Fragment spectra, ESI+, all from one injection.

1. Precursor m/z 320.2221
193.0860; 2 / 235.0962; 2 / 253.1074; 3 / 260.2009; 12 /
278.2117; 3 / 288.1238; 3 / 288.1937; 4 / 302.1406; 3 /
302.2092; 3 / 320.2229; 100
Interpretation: Main product ions: 278.2117 C17H28NO2+, 260.2009 C17H26NO+, 193.0860 C11H13O3+. The ion is C19H30NO3+. RT 4.7 min.

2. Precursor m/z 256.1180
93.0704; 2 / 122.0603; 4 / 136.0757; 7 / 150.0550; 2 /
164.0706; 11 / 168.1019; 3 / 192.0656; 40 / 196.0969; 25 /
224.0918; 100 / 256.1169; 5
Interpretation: Likely formula C12H17NO5 ([M+H]+, ion C12H18NO5+). RT 4.7 min.
Possible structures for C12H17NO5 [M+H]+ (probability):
  COC(=O)CCC1(C)C=C(CC(=O)OC)NC1=O, p=8%
  COC(=O)C=C1CNC(=O)C1(C)CCC(=O)OC, p=6%
  COC(=O)CCC1C(=O)NC2(C)OC(=O)CC12C, p=4%
  none of these, p=82%

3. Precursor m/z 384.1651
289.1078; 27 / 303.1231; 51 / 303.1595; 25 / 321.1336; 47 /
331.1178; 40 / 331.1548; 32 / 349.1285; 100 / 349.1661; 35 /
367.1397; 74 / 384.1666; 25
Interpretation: Assigned ions: 367.1397 C18H23O8+, 349.1285 C18H21O7+. Likely formula C18H22O8 ([M+NH4]+, ion C18H26NO8+). RT 4.7 min.

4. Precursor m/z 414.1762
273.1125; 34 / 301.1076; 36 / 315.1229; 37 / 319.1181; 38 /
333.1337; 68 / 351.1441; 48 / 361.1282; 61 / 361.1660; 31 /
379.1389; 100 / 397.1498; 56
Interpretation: Likely formula C19H24O9 ([M+NH4]+, ion C19H28NO9+). RT 4.7 min.

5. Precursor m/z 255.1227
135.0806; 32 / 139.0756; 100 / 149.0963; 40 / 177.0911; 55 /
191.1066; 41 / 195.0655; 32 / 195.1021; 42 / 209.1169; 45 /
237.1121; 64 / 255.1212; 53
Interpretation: No confident match or formula. RT 4.7 min.

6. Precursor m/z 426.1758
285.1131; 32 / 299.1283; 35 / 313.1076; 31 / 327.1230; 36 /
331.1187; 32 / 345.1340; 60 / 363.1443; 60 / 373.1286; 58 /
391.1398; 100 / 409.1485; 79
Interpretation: Fragment formulas: 391.1398 C20H23O8+, 363.1443 C19H23O7+. Likely formula C20H24O9 ([M+NH4]+, ion C20H28NO9+). RT 4.7 min.

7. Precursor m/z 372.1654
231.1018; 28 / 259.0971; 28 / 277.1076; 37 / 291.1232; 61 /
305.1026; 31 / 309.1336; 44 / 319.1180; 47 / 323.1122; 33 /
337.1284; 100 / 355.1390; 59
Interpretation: Main product ions: 337.1284 C17H21O7+, 291.1232 C16H19O5+. Likely formula C17H22O8 ([M+NH4]+, ion C17H26NO8+). RT 4.8 min.

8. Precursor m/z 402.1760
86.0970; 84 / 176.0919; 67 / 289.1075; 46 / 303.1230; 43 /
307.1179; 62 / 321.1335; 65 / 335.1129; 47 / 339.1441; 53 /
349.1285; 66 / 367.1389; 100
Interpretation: Assigned ions: 367.1389 C18H23O8+, 349.1285 C18H21O7+, 176.0919 C7H14NO4+. The ion is C18H28NO9+. RT 4.8 min.

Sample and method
Source given for the study: environmental samples
Mass spectrometer: Q Exactive
This injection: extract: solid-phase extraction, PPL cartridge; material: seawater dissolved organic matter; setting: California Current Ecosystem, open ocean
Study: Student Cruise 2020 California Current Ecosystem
